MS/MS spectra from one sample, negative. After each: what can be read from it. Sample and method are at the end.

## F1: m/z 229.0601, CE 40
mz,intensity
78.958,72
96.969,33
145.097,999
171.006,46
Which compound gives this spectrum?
No confident match or formula. RT = 0.4 min

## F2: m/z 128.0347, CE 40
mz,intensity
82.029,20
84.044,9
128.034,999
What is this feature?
Ion formula C5H6NO3-; adduct and structure open. Class: Carboxylic acids and derivatives. May be an in-source fragment. Estimated probability 1.00. RT = 0.4 min.
Assigned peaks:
- 128.034: C5H6NO3- precursor
- 84.044: C4H6NO- (CO2 lost)
- 82.029: C4H4NO- (CH2O2 lost)

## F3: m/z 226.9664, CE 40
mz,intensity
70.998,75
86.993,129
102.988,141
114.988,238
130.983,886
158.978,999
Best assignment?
Unknown. RT = 0.4 min

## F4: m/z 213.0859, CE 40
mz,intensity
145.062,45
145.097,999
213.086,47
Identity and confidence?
Ion formula C7H14N2NaO4-; adduct and structure open. Another ion of the same compound would help confirm this. Estimated probability 0.91. RT = 0.4 min.
Assigned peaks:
- 213.086: C7H14N2NaO4- precursor
- 145.097: C6H13N2O2- (CHNaO2 lost)
- 145.062: C5H9N2O3- (C2H5NaO lost)

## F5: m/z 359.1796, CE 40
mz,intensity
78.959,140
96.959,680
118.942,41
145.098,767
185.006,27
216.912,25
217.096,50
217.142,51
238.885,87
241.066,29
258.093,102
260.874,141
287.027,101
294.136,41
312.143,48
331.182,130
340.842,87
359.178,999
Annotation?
Not annotated. RT = 0.4 min

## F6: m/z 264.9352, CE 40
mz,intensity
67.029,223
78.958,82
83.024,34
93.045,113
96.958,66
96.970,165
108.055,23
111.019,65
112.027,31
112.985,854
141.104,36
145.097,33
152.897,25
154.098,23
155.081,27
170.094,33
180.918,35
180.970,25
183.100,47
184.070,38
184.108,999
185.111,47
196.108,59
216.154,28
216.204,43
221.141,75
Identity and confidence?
Not annotated. RT = 0.4 min

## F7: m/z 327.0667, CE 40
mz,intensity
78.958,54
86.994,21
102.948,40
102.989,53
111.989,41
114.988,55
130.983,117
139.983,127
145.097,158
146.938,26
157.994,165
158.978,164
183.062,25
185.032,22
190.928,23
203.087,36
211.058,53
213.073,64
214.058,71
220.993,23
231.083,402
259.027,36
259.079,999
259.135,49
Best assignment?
Unassigned. RT = 0.4 min

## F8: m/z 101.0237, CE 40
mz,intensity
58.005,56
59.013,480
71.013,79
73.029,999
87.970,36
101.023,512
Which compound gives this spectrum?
Ion formula C4H5O3-; adduct and structure open. May be an in-source fragment. Estimated probability 0.91. RT = 0.4 min.
Assigned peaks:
- 101.023: C4H5O3- precursor
- 73.029: C3H5O2- (CO lost)
- 71.013: C3H3O2- (CH2O lost)
- 59.013: C2H3O2- (C2H2O lost)

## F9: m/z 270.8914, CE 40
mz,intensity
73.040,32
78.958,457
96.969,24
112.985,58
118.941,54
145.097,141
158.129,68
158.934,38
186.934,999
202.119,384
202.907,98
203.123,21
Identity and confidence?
No confident match or formula. RT = 0.4 min

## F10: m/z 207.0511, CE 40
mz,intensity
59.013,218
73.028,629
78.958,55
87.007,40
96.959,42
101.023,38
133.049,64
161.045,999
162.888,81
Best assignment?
Ion formula C7H11O7-; adduct and structure open. Estimated probability 1.00. RT = 0.4 min.
Assigned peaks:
- 161.045: C6H9O5- (CH2O2 lost)
- 133.049: C5H9O4- (C2H2O3 lost)
- 73.028: C3H5O2- (C4H6O5 lost)
- 59.013: C2H3O2- (C5H8O5 lost)

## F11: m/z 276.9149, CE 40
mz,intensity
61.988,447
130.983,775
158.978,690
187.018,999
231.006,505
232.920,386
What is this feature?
Unknown. RT = 0.3 min

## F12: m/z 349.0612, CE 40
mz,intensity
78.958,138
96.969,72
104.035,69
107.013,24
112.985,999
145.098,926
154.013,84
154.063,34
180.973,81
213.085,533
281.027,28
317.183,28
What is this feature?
Unassigned. RT = 0.4 min

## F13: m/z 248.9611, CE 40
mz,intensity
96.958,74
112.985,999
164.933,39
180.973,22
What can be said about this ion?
No confident match or formula. RT = 0.4 min

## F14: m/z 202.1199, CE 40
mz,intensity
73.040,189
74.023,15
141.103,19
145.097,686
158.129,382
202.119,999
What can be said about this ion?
Ion formula C8H16N3O3-; adduct and structure open. Class: Carboxylic acids and derivatives. Estimated probability 1.00. Possibly an in-source product of F9. RT = 0.4 min.
Assigned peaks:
- 202.119: C8H16N3O3- precursor
- 158.129: C7H16N3O- (CO2 lost)
- 145.097: C6H13N2O2- (C2H3NO lost)
- 73.040: C2H5N2O- (C6H11NO2 lost)

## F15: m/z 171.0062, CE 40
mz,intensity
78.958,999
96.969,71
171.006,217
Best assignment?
Ion C3H8O6P-, likely [M-H]- of C3H9O6P; structure open. Estimated probability 0.96. RT = 0.4 min.
Candidates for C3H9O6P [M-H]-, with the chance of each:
- Glycerol 3-phosphate, O=P(O)(O)OCC(O)CO, p=0.27
- Glycerol 2-phosphate, O=P(O)(O)OC(CO)CO, p=0.23
- not listed, p=0.50
Assigned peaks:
- 171.006: C3H8O6P- precursor
- 96.969: H2O4P- (C3H6O2 lost)
- 78.958: O3P- (C3H8O3 lost)

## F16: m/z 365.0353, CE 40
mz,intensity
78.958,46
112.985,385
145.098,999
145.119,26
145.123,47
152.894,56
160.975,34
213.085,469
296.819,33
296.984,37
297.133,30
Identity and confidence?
Not annotated. RT = 0.4 min

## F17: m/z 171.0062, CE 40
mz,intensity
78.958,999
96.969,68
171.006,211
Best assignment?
Ion C3H8O6P-, likely [M-H]- of C3H9O6P; structure open. Estimated probability 0.96. RT = 0.4 min.
Candidates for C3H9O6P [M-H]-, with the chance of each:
- Glycerol 3-phosphate, O=P(O)(O)OCC(O)CO, p=0.27
- Glycerol 2-phosphate, O=P(O)(O)OC(CO)CO, p=0.23
- not listed, p=0.50
Assigned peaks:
- 171.006: C3H8O6P- precursor
- 96.969: H2O4P- (C3H6O2 lost)
- 78.958: O3P- (C3H8O3 lost)

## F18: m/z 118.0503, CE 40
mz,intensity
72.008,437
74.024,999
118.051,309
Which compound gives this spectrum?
Ion C4H8NO3-, likely [M-H]- of C4H9NO3; structure open. Estimated probability 0.91. RT = 0.4 min.
Candidates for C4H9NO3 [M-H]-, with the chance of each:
- threonine, CC(O)C(N)C(=O)O, p=0.10
- 2,3-dihydroxybutanamide, CC(O)C(O)C(N)=O, p=0.09
- O-methylserine, COCC(N)C(=O)O, p=0.05
- not listed, p=0.76
Assigned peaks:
- 118.051: C4H8NO3- precursor
- 74.024: C2H4NO2- (C2H4O lost)
- 72.008: C2H2NO2- (C2H6O lost)

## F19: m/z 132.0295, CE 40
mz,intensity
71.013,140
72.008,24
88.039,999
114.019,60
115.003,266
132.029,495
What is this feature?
Ion formula C4H6NO4-; adduct and structure open. Estimated probability 0.92. RT = 0.4 min.
Assigned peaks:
- 132.029: C4H6NO4- precursor
- 115.003: C4H3O4- (NH3 lost)
- 114.019: C4H4NO3- (H2O lost)
- 88.039: C3H6NO2- (CO2 lost)
- 71.013: C3H3O2- (CH3NO2 lost)

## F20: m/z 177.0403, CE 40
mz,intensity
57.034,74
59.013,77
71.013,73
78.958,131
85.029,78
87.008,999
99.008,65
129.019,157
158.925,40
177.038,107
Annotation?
[M-H]-, C6H10O6, O=C(O)C(=O)CC(O)C(O)CO, 2-keto-3-deoxy-d-gluconic acid [level 2] Isomers are not excluded. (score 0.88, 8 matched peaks). RT = 0.5 min.
Assigned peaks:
- 177.038: C6H9O6- precursor
- 129.019: C5H5O4- (CH4O2 lost)
- 87.008: C3H3O3- (C3H6O3 lost)
- 85.029: C4H5O2- (C2H4O4 lost)
- 71.013: C3H3O2- (C3H6O4 lost)
- 59.013: C2H3O2- acetate or sugar cross-ring ion
- 57.034: C3H5O- (C3H4O5 lost)

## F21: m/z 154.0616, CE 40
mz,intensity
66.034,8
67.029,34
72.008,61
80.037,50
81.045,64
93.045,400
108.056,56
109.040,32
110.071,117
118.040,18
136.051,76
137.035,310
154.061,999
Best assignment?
Putatively histidine (C6H9N3O2, [M-H]-): NC(Cc1c[nH]cn1)C(=O)O. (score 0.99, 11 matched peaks). RT = 0.4 min.
Assigned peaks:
- 154.061: C6H8N3O2- precursor
- 137.035: C6H5N2O2- (NH3 lost)
- 136.051: C6H6N3O- (H2O lost)
- 118.040: C6H4N3- (2 H2O lost)
- 110.071: C5H8N3- (CO2 lost)
- 109.040: C5H5N2O- (CH3NO lost)
- 108.056: C5H6N3- (CH2O2 lost)
- 93.045: C5H5N2- (CH3NO2 lost)
- 81.045: C4H5N2- (piece *Cc1c[nH]cn1)
- 72.008: C2H2NO2- (C4H6N2 lost)
- 67.029: C3H3N2- (C3H5NO2 lost)

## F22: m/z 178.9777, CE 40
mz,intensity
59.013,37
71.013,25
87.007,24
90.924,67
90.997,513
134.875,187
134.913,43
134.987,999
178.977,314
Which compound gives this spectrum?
No confident match or formula. RT = 0.3 min
